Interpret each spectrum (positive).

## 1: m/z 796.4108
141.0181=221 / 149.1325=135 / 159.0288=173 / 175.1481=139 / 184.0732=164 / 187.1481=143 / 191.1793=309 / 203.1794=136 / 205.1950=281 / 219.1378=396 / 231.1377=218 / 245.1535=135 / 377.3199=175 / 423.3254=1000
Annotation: C40H62NO15+; most likely C40H58O15 as [M+NH4]+. No structure assigned. RT = 7.4 min

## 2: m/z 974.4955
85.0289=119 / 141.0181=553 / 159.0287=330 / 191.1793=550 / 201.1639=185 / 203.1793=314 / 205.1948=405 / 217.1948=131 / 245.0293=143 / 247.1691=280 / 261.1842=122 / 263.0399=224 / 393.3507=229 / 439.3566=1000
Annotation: [M+NH4]+ of C47H72O20: Betavulgaroside III, CC1(C)CCC2(C(=O)OC3OC(CO)C(O)C(O)C3O)CCC3(C)C(=CCC4C5(C)CCC(OC6OC(C(=O)O)C(O)C(OC(OCC(=O)O)C(O)C(=O)O)C6O)C(C)(C)C5CCC43C)C2C1, or an isomer much like it. RT = 7.3 min.
Structure candidates for C47H72O20 [M+NH4]+, most likely first: Betavulgaroside III, CC1(C)CCC2(C(=O)OC3OC(CO)C(O)C(O)C3O)CCC3(C)C(=CCC4C5(C)CCC(OC6OC(C(=O)O)C(O)C(OC(OCC(=O)O)C(O)C(=O)O)C6O)C(C)(C)C5CCC43C)C2C1 (10%); none of these (90%)

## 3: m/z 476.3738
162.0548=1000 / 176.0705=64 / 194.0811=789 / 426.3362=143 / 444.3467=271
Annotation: Unknown. RT = 7.5 min

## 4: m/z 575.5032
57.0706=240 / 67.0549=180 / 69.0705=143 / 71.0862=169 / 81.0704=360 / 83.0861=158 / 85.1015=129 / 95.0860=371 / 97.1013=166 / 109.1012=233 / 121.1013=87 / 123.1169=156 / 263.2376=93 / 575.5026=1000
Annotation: C37H67O4+; most likely C37H68O5 as [M+H-H2O]+. No structure assigned. RT = 7.1 min

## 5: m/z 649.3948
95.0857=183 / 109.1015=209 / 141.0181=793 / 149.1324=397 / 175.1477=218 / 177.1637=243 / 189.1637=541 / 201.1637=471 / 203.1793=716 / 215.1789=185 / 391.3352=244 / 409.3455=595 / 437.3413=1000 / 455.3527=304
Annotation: [M+H]+ of C36H56O10: CC1(C)CCC2(C(=O)O)CCC3(C)C(=CCC4C5(C)CCC(OC6OC(C(=O)O)C(O)C(O)C6O)C(C)(CO)C5CCC43C)C2C1, or an isomer much like it. Likely class: Prenol lipids. RT = 7.0 min.
Structure candidates for C36H56O10 [M+H]+, most likely first: CC1(C)CCC2(C(=O)O)CCC3(C)C(=CCC4C5(C)CCC(OC6OC(C(=O)O)C(O)C(O)C6O)C(C)(CO)C5CCC43C)C2C1 (48%); none of these (52%)

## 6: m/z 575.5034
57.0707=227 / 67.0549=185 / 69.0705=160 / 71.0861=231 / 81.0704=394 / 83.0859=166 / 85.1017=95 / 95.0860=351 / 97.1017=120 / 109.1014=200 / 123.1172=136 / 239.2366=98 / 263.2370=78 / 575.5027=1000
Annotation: C37H67O4+; most likely C37H68O5 as [M+H-H2O]+. No structure assigned. RT = 7.1 min

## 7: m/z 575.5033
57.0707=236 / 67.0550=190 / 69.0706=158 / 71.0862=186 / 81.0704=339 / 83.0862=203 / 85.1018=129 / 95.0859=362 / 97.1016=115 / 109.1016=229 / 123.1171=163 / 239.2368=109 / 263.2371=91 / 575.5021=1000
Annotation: C37H67O4+; most likely C37H68O5 as [M+H-H2O]+. No structure assigned. Likely class: Glycerolipids. RT = 7.0 min

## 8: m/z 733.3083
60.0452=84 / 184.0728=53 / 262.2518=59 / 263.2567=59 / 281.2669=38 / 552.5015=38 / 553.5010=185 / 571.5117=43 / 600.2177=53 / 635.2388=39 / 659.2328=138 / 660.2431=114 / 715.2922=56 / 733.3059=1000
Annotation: Unassigned. RT = 7.2 min

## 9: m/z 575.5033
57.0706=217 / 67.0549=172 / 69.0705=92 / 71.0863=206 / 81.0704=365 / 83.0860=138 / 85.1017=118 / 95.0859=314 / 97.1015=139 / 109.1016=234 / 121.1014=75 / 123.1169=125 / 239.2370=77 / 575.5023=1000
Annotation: C37H67O4+; most likely C37H68O5 as [M+H-H2O]+. No structure assigned. RT = 7.0 min

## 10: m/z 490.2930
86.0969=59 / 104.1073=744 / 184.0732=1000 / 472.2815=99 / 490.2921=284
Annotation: [M+H]+ of LPC 16:3, C24H44NO7P (rule-based lipid annotation). RT = 7.2 min

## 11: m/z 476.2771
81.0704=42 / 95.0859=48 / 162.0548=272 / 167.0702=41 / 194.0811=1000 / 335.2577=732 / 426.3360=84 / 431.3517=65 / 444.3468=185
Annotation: Fragments are those of a lysophosphatidylethanolamine. Mass fits LPE 18:3, C23H42NO7P, as [M+H]+. Double-bond position and branching are not determined. RT = 7.5 min

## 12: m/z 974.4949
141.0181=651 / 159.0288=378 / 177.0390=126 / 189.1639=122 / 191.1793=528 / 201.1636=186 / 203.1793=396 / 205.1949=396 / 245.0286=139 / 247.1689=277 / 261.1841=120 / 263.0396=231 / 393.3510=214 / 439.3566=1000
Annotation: [M+NH4]+ of C47H72O20: Betavulgaroside III, CC1(C)CCC2(C(=O)OC3OC(CO)C(O)C(O)C3O)CCC3(C)C(=CCC4C5(C)CCC(OC6OC(C(=O)O)C(O)C(OC(OCC(=O)O)C(O)C(=O)O)C6O)C(C)(C)C5CCC43C)C2C1, or an isomer much like it. RT = 7.3 min.
Structure candidates for C47H72O20 [M+NH4]+, most likely first: Betavulgaroside III, CC1(C)CCC2(C(=O)OC3OC(CO)C(O)C(O)C3O)CCC3(C)C(=CCC4C5(C)CCC(OC6OC(C(=O)O)C(O)C(OC(OCC(=O)O)C(O)C(=O)O)C6O)C(C)(C)C5CCC43C)C2C1 (10%); none of these (90%)

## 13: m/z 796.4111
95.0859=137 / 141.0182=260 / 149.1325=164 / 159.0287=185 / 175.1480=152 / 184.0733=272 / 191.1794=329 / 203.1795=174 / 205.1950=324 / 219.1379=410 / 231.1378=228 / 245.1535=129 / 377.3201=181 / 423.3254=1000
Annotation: C40H62NO15+; most likely C40H58O15 as [M+NH4]+. No structure assigned. RT = 7.4 min

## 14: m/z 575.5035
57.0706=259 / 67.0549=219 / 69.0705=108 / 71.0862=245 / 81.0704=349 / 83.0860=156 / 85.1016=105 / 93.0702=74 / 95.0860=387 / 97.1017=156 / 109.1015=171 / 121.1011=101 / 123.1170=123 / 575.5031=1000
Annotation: C37H67O4+; most likely C37H68O5 as [M+H-H2O]+. No structure assigned. RT = 7.0 min

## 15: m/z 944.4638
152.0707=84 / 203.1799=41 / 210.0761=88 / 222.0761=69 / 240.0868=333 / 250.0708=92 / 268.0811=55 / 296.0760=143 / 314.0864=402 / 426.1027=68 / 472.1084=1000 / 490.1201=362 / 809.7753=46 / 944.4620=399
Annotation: Unassigned. RT = 7.1 min

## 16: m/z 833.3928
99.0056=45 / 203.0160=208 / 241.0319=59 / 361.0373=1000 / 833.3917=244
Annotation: C41H62NaO16+; most likely C41H62O16 as [M+Na]+. No structure assigned. RT = 7.3 min.
Structure candidates for C41H62O16 [M+Na]+, most likely first: Betavulgaroside VII, CC1(C)CCC2(C(=O)O)CCC3(C)C(=CCC4C5(C)CCC(OC6OC(C(=O)O)C(O)C(OC(OCC(=O)O)C(O)C(=O)O)C6O)C(C)(CO)C5CCC43C)C2C1 (45%); none of these (55%)

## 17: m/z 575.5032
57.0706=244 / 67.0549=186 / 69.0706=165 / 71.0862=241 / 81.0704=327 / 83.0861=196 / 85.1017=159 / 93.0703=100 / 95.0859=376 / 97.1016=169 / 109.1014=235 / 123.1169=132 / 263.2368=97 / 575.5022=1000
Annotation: C37H67O4+; most likely C37H68O5 as [M+H-H2O]+. No structure assigned. RT = 7.2 min

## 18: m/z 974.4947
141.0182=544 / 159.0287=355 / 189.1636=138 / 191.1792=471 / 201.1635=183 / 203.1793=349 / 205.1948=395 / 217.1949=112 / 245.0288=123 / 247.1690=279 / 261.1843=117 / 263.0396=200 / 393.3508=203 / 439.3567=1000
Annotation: [M+NH4]+ of C47H72O20: Betavulgaroside III, CC1(C)CCC2(C(=O)OC3OC(CO)C(O)C(O)C3O)CCC3(C)C(=CCC4C5(C)CCC(OC6OC(C(=O)O)C(O)C(OC(OCC(=O)O)C(O)C(=O)O)C6O)C(C)(C)C5CCC43C)C2C1, or an isomer much like it. RT = 7.3 min.
Structure candidates for C47H72O20 [M+NH4]+, most likely first: Betavulgaroside III, CC1(C)CCC2(C(=O)OC3OC(CO)C(O)C(O)C3O)CCC3(C)C(=CCC4C5(C)CCC(OC6OC(C(=O)O)C(O)C(OC(OCC(=O)O)C(O)C(=O)O)C6O)C(C)(C)C5CCC43C)C2C1 (10%); none of these (90%)

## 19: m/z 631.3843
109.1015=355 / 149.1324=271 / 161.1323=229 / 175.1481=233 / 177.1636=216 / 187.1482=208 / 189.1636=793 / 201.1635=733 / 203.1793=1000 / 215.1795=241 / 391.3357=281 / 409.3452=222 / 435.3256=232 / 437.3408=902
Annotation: Composition C36H55O9+; not identified further. RT = 7.0 min

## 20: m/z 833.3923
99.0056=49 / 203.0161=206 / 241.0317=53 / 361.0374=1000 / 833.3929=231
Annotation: C41H62NaO16+; most likely C41H62O16 as [M+Na]+. No structure assigned. RT = 7.3 min.
Structure candidates for C41H62O16 [M+Na]+, most likely first: Betavulgaroside VII, CC1(C)CCC2(C(=O)O)CCC3(C)C(=CCC4C5(C)CCC(OC6OC(C(=O)O)C(O)C(OC(OCC(=O)O)C(O)C(=O)O)C6O)C(C)(CO)C5CCC43C)C2C1 (45%); none of these (55%)

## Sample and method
Sample origin: Beta vulgaris
Acquired on: Orbitrap Fusion
Study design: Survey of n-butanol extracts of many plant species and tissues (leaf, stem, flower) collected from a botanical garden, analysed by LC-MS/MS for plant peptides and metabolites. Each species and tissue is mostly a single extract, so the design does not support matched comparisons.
Setting: botanical garden, adult live plants
Material: leaf
Title: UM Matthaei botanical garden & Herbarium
Tags: Plant peptides
